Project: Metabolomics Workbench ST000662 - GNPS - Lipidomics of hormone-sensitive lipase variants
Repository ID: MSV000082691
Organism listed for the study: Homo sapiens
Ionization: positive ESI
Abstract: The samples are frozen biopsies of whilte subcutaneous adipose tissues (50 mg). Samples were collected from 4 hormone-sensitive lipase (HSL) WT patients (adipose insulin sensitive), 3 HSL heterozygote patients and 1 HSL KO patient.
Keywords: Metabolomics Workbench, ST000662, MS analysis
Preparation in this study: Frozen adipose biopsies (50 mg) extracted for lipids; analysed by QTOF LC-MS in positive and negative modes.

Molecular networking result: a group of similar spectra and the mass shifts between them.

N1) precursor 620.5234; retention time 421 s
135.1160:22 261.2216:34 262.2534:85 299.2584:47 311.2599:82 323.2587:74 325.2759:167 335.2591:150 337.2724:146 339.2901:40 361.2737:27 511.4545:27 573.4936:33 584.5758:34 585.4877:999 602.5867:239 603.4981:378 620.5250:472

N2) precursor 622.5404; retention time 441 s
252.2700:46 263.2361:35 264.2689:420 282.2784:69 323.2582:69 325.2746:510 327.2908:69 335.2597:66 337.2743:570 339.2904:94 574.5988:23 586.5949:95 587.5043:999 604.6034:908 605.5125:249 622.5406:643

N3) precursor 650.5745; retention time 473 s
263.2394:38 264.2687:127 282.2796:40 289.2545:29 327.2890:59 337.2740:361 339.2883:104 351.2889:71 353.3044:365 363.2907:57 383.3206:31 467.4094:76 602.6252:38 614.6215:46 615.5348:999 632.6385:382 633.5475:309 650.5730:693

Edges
N2 to N3: +28.0341, +C2H4
N1 to N2: +2.0170, +H2

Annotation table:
N3: [M+NH4]+ of DG 18:2_19:1, C40H72O5 (rule-based lipid annotation).
N2: The ion is C38H72NO5+. Likely class: Glycerolipids.
N1: Assigned ions: 603.4981 C38H67O5+, 585.4877 C38H65O4+, 325.2759 C20H37O3+. Tentative composition C38H70NO5+.
